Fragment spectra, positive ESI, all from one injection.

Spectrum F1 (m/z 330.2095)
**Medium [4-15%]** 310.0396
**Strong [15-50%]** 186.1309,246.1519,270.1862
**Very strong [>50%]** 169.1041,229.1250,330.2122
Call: Ion C17H32NO3S+, likely [M+H]+ of C17H31NO3S; structure open. Class: Carboxylic acids and derivatives. Retention time: 578 s.
Peak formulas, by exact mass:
  169.1041 = C10H17S+
  186.1309 = C10H20NS+
  229.1250 = C12H21O2S+
  246.1519 = C12H24NO2S+ loss of C5H8O
  330.2122 = precursor

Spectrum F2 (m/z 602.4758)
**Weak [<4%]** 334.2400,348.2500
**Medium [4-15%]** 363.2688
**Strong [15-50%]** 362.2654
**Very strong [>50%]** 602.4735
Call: Ion C35H65NNaO5+, likely [M+Na]+ of C35H65NO5; structure open. Retention time: 808 s.
Peak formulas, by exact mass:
  348.2500 = C19H35NNaO3+
  362.2654 = C20H37NNaO3+
  602.4735 = precursor
Structure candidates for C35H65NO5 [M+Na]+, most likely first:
  COC(=O)CNC(=O)CC(CCCCCCCCCCCC(C)C)OC(=O)CCC=CCCCCCCCC(C)C: 0.13
  2-[9-[(Z)-pentadec-9-enoyl]oxyoctadecanoylamino]acetic acid, CCCCCC=CCCCCCCCC(=O)OC(CCCCCCCCC)CCCCCCCC(=O)NCC(=O)O: 0.12
  CC(C)CCCCCCCC=CCCC(=O)OC(CCCCCCCCCCCCC(C)C)CC(=O)NCC(=O)O (in silico): 0.07
  other: 0.68

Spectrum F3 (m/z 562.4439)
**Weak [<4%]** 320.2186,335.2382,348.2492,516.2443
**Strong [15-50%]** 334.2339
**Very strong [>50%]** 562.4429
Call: Ion C32H61NNaO5+, likely [M+Na]+ of C32H61NO5; structure open. Retention time: 775 s.
Peak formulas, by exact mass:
  320.2186 = C17H31NNaO3+
  334.2339 = C18H33NNaO3+
  348.2492 = C19H35NNaO3+
  562.4429 = precursor
Structure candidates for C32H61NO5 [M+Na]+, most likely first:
  2-(8-tetradecanoyloxyhexadecanoylamino)acetic acid, CCCCCCCCCCCCCC(=O)OC(CCCCCCCC)CCCCCCC(=O)NCC(=O)O: 0.14
  CC(C)CCCCCCCCCCC(=O)OC(CCCCCCCCCCC(C)C)CC(=O)NCC(=O)O: 0.07
  CCCCCCCCCCCCCC(=O)OC(CCCCCCCCCCCCC)CC(=O)NCC(=O)O (in silico): 0.06
  other: 0.73

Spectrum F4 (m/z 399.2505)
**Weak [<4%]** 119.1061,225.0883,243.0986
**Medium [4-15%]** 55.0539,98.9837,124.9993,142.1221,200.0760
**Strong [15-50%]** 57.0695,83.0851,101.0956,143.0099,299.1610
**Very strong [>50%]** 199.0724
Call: [M+H]+ of Tri(butoxyethyl)phosphate (C18H39O7P); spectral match. CCCCOCCOP(=O)(OCCOCCCC)OCCOCCCC. Retention time: 575 s.
Peak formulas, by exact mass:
  57.0695 = C4H9+
  83.0851 = C6H11+
  98.9837 = H4O4P+
  101.0956 = C6H13O+
  124.9993 = C2H6O4P+
  143.0099 = C2H8O5P+
  199.0724 = C6H16O5P+
  225.0883 = C8H18O5P+
  243.0986 = C8H20O6P+
  299.1610 = C12H28O6P+

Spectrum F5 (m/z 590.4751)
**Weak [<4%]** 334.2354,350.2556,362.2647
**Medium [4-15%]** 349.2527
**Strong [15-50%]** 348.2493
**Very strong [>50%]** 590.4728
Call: Ion C34H65NNaO5+, likely [M+Na]+ of C34H65NO5; structure open. Retention time: 832 s.
Peak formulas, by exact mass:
  348.2493 = C19H35NNaO3+
  362.2647 = C20H37NNaO3+
  590.4728 = precursor
Structure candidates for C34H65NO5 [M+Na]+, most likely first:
  CC(C)CCCCCCCCCCCC(=O)OC(CCCCCCCCCCCC(C)C)CC(=O)NCC(=O)O: 0.30
  NAGly 15:0/17:0, CCCCCCCCCCCCCCC(=O)OC(CCCCCCCC)CCCCCCCC(=O)NCC(=O)O: 0.19
  CCCCCCCCCCCCCCC(CC(=O)NCC(=O)O)OC(=O)CCCCCCCCCCCC(C)C: 0.06
  other: 0.45

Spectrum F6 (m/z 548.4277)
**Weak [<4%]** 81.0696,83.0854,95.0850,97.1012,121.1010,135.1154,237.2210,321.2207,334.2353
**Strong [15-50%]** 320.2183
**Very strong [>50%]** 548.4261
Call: Ion C31H59NNaO5+, likely [M+Na]+ of C31H59NO5; structure open. Retention time: 750 s.
Peak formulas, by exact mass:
  320.2183 = C17H31NNaO3+
  548.4261 = precursor
Structure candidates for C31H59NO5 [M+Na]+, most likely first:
  2-(8-tetradecanoyloxypentadecanoylamino)acetic acid, CCCCCCCCCCCCCC(=O)OC(CCCCCCC)CCCCCCC(=O)NCC(=O)O: 0.17
  CC(C)CCCCCCCCCCC(=O)OC(CCCCCCCCCC(C)C)CC(=O)NCC(=O)O (in silico): 0.04
  CCCCCCCCCCCCCC(=O)OC(CCCCCCCCCCCC)CC(=O)NCC(=O)O (in silico): 0.03
  other: 0.76

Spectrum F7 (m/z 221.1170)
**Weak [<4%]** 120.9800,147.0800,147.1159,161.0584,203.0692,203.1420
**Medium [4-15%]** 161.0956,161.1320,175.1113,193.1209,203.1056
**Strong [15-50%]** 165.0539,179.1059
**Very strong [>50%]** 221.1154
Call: Ion formula C13H17O3+; adduct and structure open. Retention time: 850 s.
Peak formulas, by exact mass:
  147.0800 = C10H11O+ loss of C3H6O2
  147.1159 = C11H15+ loss of C2H2O3
  161.0584 = C10H9O2+ loss of C3H8O
  161.0956 = C11H13O+ loss of C2H4O2
  165.0539 = C9H9O3+ loss of C4H8
  175.1113 = C12H15O+ loss of CH2O2
  179.1059 = C11H15O2+ loss of C2H2O
  193.1209 = C12H17O2+ loss of CO
  203.1056 = C13H15O2+ loss of H2O
  221.1154 = precursor

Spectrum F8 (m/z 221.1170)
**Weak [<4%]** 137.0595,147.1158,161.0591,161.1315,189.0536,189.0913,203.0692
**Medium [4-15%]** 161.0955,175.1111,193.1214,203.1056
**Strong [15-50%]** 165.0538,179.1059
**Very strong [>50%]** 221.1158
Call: Ion formula C13H17O3+; adduct and structure open. Retention time: 875 s.
Peak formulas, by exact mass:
  137.0595 = C8H9O2+ loss of C5H8O
  147.1158 = C11H15+ loss of C2H2O3
  161.0591 = C10H9O2+ loss of C3H8O
  161.0955 = C11H13O+ loss of C2H4O2
  165.0538 = C9H9O3+ loss of C4H8
  175.1111 = C12H15O+ loss of CH2O2
  179.1059 = C11H15O2+ loss of C2H2O
  193.1214 = C12H17O2+ loss of CO
  203.1056 = C13H15O2+ loss of H2O
  221.1158 = precursor

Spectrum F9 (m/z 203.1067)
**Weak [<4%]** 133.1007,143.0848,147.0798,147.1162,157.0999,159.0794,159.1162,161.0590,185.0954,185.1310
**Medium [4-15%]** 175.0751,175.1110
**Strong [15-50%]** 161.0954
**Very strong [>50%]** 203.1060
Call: Ion formula C13H15O2+; adduct and structure open. Retention time: 866 s.
Peak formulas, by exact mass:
  133.1007 = C10H13+ loss of C3H2O2
  143.0848 = C11H11+ loss of C2H4O2
  147.0798 = C10H11O+ loss of C3H4O
  147.1162 = C11H15+ loss of C2O2
  157.0999 = C12H13+ loss of CH2O2
  159.0794 = C11H11O+ loss of C2H4O
  159.1162 = C12H15+ loss of CO2
  161.0590 = C10H9O2+ loss of C3H6
  161.0954 = C11H13O+ loss of C2H2O
  175.0751 = C11H11O2+ loss of C2H4
  175.1110 = C12H15O+ loss of CO
  185.0954 = C13H13O+ loss of H2O
  203.1060 = precursor

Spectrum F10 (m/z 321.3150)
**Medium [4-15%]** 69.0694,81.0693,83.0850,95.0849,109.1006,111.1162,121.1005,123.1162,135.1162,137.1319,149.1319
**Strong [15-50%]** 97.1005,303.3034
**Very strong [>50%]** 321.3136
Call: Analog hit: FA 18:1 | [M+H-H2O]+ | delta +56.0626 | +C4H8. That gives C22H41O+. Suggests C4H8 more (longer chain). Retention time: 690 s.
Peak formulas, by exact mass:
  69.0694 = C5H9+
  81.0693 = C6H9+
  83.0850 = C6H11+
  95.0849 = C7H11+
  97.1005 = C7H13+
  109.1006 = C8H13+
  111.1162 = C8H15+
  121.1005 = C9H13+
  123.1162 = C9H15+
  135.1162 = C10H15+
  137.1319 = C10H17+
  149.1319 = C11H17+
  303.3034 = C22H39+ loss of H2O
  321.3136 = precursor

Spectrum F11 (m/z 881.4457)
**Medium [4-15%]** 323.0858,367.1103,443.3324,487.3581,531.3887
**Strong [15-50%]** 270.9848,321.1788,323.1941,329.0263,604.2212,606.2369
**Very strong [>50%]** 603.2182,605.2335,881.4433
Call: No annotation. Retention time: 783 s.

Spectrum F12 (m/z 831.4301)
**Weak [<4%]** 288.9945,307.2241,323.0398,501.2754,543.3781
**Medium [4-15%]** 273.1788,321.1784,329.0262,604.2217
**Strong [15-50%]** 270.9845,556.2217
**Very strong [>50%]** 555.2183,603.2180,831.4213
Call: Unknown. Retention time: 814 s.

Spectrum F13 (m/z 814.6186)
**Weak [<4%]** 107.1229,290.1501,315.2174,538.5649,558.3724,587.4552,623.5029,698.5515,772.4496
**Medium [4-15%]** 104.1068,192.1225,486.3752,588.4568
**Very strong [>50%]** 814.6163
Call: Unassigned. Retention time: 773 s.

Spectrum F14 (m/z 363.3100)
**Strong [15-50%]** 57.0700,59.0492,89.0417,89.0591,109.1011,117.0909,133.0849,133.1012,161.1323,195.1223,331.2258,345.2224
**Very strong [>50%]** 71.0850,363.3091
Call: Ion C20H43O5+, likely [M+H]+ of C20H42O5; structure open. Retention time: 607 s.
Peak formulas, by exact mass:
  57.0700 = C4H9+
  59.0492 = C3H7O+
  71.0850 = C5H11+
  109.1011 = C8H13+
  117.0909 = C6H13O2+
  133.1012 = C10H13+
  161.1323 = C12H17+
  195.1223 = C8H19O5+
  363.3091 = precursor
Structure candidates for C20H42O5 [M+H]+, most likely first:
  3,6,9,12-Tetraoxatetracosan-1-ol, CCCCCCCCCCCCOCCOCCOCCOCCO: 0.30
  2-[2-[2-[2-(3-methylundecoxy)ethoxy]ethoxy]ethoxy]ethanol, CCCCCCCCC(C)CCOCCOCCOCCOCCO: 0.06
  other: 0.64

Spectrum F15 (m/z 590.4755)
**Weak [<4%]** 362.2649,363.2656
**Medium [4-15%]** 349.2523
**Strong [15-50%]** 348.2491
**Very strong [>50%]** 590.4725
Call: Ion C34H65NNaO5+, likely [M+Na]+ of C34H65NO5; structure open. Retention time: 820 s.
Peak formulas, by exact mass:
  348.2491 = C19H35NNaO3+
  362.2649 = C20H37NNaO3+
  590.4725 = precursor
Structure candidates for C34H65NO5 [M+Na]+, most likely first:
  CC(C)CCCCCCCCCCCC(=O)OC(CCCCCCCCCCCC(C)C)CC(=O)NCC(=O)O: 0.30
  NAGly 15:0/17:0, CCCCCCCCCCCCCCC(=O)OC(CCCCCCCC)CCCCCCCC(=O)NCC(=O)O: 0.19
  CCCCCCCCCCCCCCC(CC(=O)NCC(=O)O)OC(=O)CCCCCCCCCCCC(C)C: 0.06
  other: 0.45

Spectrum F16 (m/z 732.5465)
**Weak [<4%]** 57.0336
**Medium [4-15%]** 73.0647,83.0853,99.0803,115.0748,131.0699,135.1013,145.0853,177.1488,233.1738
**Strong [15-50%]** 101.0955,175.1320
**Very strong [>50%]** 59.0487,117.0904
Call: PPG (12), CC(O)COC(C)COC(C)COC(C)COC(C)COC(C)COC(C)COC(C)COC(C)COC(C)COC(C)COC(C)CO; C36H74O13, [M+NH4]+. No standard was run. Retention time: 541 s.
Peak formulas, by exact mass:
  59.0487 = C3H7O+
  73.0647 = C4H9O+
  83.0853 = C6H11+
  99.0803 = C6H11O+
  101.0955 = C6H13O+
  115.0748 = C6H11O2+
  117.0904 = C6H13O2+
  131.0699 = C6H11O3+
  135.1013 = C6H15O3+
  145.0853 = C7H13O3+
  175.1320 = C9H19O3+
  233.1738 = C12H25O4+
Structure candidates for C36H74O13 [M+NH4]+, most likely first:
  PPG (12), CC(O)COC(C)COC(C)COC(C)COC(C)COC(C)COC(C)COC(C)COC(C)COC(C)COC(C)COC(C)CO: 0.92
  other: 0.08

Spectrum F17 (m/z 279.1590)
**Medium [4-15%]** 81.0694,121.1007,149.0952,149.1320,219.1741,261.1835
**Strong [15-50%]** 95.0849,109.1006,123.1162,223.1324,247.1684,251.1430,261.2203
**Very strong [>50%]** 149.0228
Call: Ion C16H23O4+, likely [M+H]+ of C16H22O4; structure open. Retention time: 582 s.
Peak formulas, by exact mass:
  81.0694 = C6H9+
  95.0849 = C7H11+
  109.1006 = C8H13+
  121.1007 = C9H13+
  123.1162 = C9H15+
  149.0228 = C8H5O3+
  149.0952 = C10H13O+
  149.1320 = C11H17+
  223.1324 = C13H19O3+ loss of C3H4O
Structure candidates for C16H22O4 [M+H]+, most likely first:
  Dibutyl phthalate, CCCCOC(=O)c1ccccc1C(=O)OCCCC: 0.08
  Diisobutyl phthalate, CC(C)COC(=O)c1ccccc1C(=O)OCC(C)C: 0.03
  other: 0.89

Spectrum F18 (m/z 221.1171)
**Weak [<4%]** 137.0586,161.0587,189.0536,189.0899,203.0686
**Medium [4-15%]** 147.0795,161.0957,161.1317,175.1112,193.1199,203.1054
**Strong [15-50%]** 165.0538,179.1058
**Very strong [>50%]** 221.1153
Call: Ion formula C13H17O3+; adduct and structure open. Retention time: 851 s.
Peak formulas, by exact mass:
  137.0586 = C8H9O2+ loss of C5H8O
  147.0795 = C10H11O+ loss of C3H6O2
  161.0587 = C10H9O2+ loss of C3H8O
  161.0957 = C11H13O+ loss of C2H4O2
  165.0538 = C9H9O3+ loss of C4H8
  175.1112 = C12H15O+ loss of CH2O2
  179.1058 = C11H15O2+ loss of C2H2O
  189.0899 = C12H13O2+ loss of CH4O
  203.1054 = C13H15O2+ loss of H2O
  221.1153 = precursor

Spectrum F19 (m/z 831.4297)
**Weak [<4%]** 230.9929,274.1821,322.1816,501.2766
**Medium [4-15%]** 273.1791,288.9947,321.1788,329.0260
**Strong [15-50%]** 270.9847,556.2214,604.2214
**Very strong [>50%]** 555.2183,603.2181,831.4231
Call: Unassigned. Retention time: 827 s.

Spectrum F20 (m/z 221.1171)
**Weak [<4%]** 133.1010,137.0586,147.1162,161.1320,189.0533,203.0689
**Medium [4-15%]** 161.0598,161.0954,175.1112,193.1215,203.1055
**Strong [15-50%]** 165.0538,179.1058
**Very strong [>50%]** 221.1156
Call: Ion formula C13H17O3+; adduct and structure open. Retention time: 862 s.
Peak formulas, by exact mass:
  133.1010 = C10H13+ loss of C3H4O3
  137.0586 = C8H9O2+ loss of C5H8O
  147.1162 = C11H15+ loss of C2H2O3
  161.0598 = C10H9O2+ loss of C3H8O
  161.0954 = C11H13O+ loss of C2H4O2
  165.0538 = C9H9O3+ loss of C4H8
  175.1112 = C12H15O+ loss of CH2O2
  179.1058 = C11H15O2+ loss of C2H2O
  193.1215 = C12H17O2+ loss of CO
  203.1055 = C13H15O2+ loss of H2O
  221.1156 = precursor

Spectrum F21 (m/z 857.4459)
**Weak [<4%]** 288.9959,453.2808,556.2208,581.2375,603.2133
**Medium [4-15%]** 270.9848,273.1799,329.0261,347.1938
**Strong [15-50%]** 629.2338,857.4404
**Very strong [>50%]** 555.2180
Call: Unknown. Retention time: 831 s.

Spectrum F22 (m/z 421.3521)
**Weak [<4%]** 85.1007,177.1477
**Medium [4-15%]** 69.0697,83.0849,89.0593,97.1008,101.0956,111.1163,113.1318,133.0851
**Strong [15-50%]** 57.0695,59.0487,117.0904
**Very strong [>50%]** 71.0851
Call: Ion C23H49O6+, likely [M+H]+ of C23H48O6; structure open. Retention time: 622 s.
Peak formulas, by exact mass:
  57.0695 = C4H9+
  59.0487 = C3H7O+
  69.0697 = C5H9+
  71.0851 = C5H11+
  83.0849 = C6H11+
  97.1008 = C7H13+
  101.0956 = C6H13O+
  111.1163 = C8H15+
  113.1318 = C8H17+
  117.0904 = C6H13O2+
Structure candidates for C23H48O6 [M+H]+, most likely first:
  CCCCCCCCOCC(C)OCC(C)OCC(C)OCC(C)OCC(C)O (in silico): 0.08
  CCCCCCCCOC(C)COC(C)COC(C)COC(C)COC(C)CO: 0.06
  CCCCC(CC)COCC(C)OCC(C)OCC(C)OCC(C)OCC(C)O (in silico): 0.06
  CCCCC(CC)COC(C)COC(C)COC(C)COC(C)COC(C)CO: 0.03
  other: 0.77

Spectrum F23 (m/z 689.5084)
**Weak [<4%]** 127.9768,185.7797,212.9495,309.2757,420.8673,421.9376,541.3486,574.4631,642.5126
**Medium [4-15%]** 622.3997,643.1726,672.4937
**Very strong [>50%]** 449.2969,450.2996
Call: Unassigned. Retention time: 759 s.

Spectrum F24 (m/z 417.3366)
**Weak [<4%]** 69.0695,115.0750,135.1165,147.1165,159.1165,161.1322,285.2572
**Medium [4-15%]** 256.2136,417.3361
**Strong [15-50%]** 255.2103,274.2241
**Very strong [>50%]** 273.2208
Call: Formula C27H44O3, ion [M+H]+. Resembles Tigogenin (CC1CCC2(OC1)OC1CC3C4CCC5CC(O)CCC5(C)C4CCC3(C)C1C2C) but not peak for peak; possibly an isomer. Retention time: 679 s.
Peak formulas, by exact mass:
  69.0695 = C5H9+
  115.0750 = C6H11O2+
  135.1165 = C10H15+
  147.1165 = C11H15+
  159.1165 = C12H15+
  161.1322 = C12H17+
  255.2103 = C19H27+
  273.2208 = C19H29O+
  285.2572 = C21H33+
  417.3361 = precursor

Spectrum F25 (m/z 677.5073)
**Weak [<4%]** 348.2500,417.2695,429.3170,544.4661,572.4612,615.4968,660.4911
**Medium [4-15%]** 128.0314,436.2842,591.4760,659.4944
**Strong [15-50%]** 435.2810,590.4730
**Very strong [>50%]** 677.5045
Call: Ion C37H70N2NaO7+, likely [M+Na]+ of C37H70N2O7; structure open. Class: Carboxylic acids and derivatives. Retention time: 763 s.
Peak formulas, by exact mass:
  128.0314 = C3H7NNaO3+
  348.2500 = C19H35NNaO3+
  417.2695 = C22H38N2NaO4+
  429.3170 = C22H46NaO6+
  435.2810 = C22H40N2NaO5+
  572.4612 = C34H63NNaO4+
  590.4730 = C34H65NNaO5+ loss of C3H5NO2
  659.4944 = C37H68N2NaO6+ loss of H2O
  677.5045 = precursor
Structure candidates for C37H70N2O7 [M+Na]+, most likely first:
  CC(C)CCCCCCCCCCCC(=O)OC(CCCCCCCCCCCC(C)C)CC(=O)NCC(=O)NC(CO)C(=O)O: 0.48
  NAGlySer 15:0/17:0, CCCCCCCCCCCCCCC(=O)OC(CCCCCCCC)CCCCCCCC(=O)NCC(=O)NC(CO)C(=O)O: 0.07
  CCCC(C)CCCCCCCCCC(CC(=O)NCC(=O)NC(CO)C(=O)O)OC(=O)CCCCCCCCCCCC(C)C: 0.05
  other: 0.40

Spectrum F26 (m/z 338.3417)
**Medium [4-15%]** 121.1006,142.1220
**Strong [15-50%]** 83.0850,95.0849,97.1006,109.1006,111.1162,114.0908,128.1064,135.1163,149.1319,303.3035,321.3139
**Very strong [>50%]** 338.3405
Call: C22H43NO, seen as [M+H]+: FA 22:1 amide. Retention time: 689 s.
Peak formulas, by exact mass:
  83.0850 = C6H11+
  95.0849 = C7H11+
  97.1006 = C7H13+
  109.1006 = C8H13+
  111.1162 = C8H15+
  114.0908 = C6H12NO+
  121.1006 = C9H13+
  128.1064 = C7H14NO+
  135.1163 = C10H15+
  142.1220 = C8H16NO+
  149.1319 = C11H17+
  303.3035 = C22H39+ loss of H2O + NH3
  321.3139 = C22H41O+ loss of NH3
  338.3405 = precursor

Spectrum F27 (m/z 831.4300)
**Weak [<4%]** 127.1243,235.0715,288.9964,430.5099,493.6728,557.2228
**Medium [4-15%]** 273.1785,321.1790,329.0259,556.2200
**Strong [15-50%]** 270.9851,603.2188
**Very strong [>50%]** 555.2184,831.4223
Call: No confident match or formula. Retention time: 813 s.

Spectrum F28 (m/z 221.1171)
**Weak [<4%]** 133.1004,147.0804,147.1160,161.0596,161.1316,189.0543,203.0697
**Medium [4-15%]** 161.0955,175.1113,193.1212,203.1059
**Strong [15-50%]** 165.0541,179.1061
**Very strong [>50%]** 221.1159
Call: Ion formula C13H17O3+; adduct and structure open. Retention time: 863 s.
Peak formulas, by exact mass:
  133.1004 = C10H13+ loss of C3H4O3
  147.0804 = C10H11O+ loss of C3H6O2
  147.1160 = C11H15+ loss of C2H2O3
  161.0596 = C10H9O2+ loss of C3H8O
  161.0955 = C11H13O+ loss of C2H4O2
  165.0541 = C9H9O3+ loss of C4H8
  175.1113 = C12H15O+ loss of CH2O2
  179.1061 = C11H15O2+ loss of C2H2O
  193.1212 = C12H17O2+ loss of CO
  203.1059 = C13H15O2+ loss of H2O
  221.1159 = precursor

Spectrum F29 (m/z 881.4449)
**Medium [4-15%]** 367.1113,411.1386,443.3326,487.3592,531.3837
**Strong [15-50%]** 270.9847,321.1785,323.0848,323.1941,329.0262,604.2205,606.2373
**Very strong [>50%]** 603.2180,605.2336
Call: Unknown. Retention time: 781 s.

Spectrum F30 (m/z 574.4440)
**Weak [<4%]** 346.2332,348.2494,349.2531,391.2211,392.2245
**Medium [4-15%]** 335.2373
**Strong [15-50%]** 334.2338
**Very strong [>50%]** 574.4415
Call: Ion C33H61NNaO5+, likely [M+Na]+ of C33H61NO5; structure open. Retention time: 754 s.
Peak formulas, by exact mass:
  334.2338 = C18H33NNaO3+
  346.2332 = C19H33NNaO3+
  348.2494 = C19H35NNaO3+
  574.4415 = precursor
Structure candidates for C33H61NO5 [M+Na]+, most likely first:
  CC(C)CCCCCCCC=CCCC(=O)OC(CCCCCCCCCCC(C)C)CC(=O)NCC(=O)O: 0.24
  2-[8-[(Z)-pentadec-9-enoyl]oxyhexadecanoylamino]acetic acid, CCCCCC=CCCCCCCCC(=O)OC(CCCCCCCC)CCCCCCC(=O)NCC(=O)O: 0.13
  other: 0.63

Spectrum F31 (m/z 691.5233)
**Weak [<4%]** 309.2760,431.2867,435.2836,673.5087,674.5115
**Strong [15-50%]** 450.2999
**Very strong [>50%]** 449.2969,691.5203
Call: Ion C38H72N2NaO7+, likely [M+Na]+ of C38H72N2O7; structure open. Retention time: 795 s.
Peak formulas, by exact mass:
  449.2969 = C23H42N2NaO5+
  691.5203 = precursor
Structure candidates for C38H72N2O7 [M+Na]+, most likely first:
  CC(C)CCCCCCCCCCCC(=O)OC(CCCCCCCCCCCC(C)C)CC(=O)NCCC(=O)NC(CO)C(=O)O: 0.10
  COC(=O)C(CO)NC(=O)CNC(=O)CC(CCCCCCCCCCCC(C)C)OC(=O)CCCCCCCCCCCC(C)C (in silico): 0.10
  CC(C)CCCCCCCCCCCC(=O)OC(CCCCCCCCCCCC(C)C)CC(=O)NCC(=O)NC(C(=O)O)C(C)O: 0.04
  CC(C)CCCCCCCCCCCCC(CC(=O)NCC(=O)NC(CO)C(=O)O)OC(=O)CCCCCCCCCCCC(C)C (in silico): 0.03
  other: 0.73

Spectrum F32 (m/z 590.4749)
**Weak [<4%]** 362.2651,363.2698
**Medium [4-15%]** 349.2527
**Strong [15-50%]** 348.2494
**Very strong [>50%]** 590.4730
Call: Ion C34H65NNaO5+, likely [M+Na]+ of C34H65NO5; structure open. Class: Carboxylic acids and derivatives. Retention time: 821 s.
Peak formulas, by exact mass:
  348.2494 = C19H35NNaO3+
  362.2651 = C20H37NNaO3+
  590.4730 = precursor
Structure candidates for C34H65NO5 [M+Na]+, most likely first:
  CC(C)CCCCCCCCCCCC(=O)OC(CCCCCCCCCCCC(C)C)CC(=O)NCC(=O)O: 0.30
  NAGly 15:0/17:0, CCCCCCCCCCCCCCC(=O)OC(CCCCCCCC)CCCCCCCC(=O)NCC(=O)O: 0.19
  CCCCCCCCCCCCCCC(CC(=O)NCC(=O)O)OC(=O)CCCCCCCCCCCC(C)C: 0.06
  other: 0.45

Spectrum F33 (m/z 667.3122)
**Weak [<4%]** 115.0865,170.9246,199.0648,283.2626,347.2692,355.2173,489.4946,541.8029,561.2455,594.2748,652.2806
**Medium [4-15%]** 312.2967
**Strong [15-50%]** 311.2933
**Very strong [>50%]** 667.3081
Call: Not annotated. Retention time: 638 s.

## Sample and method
Source given for the study: environmental samples
Mass spectrometer: LTQ Orbitrap Elite
Method: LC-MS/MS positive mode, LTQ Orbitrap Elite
Setting: pier ocean water
Latitude and longitude as deposited: 32.58 N, 117.14 W
Extract: PPL solid-phase extraction
Site: Imperial Beach
Material: seawater or river water
Data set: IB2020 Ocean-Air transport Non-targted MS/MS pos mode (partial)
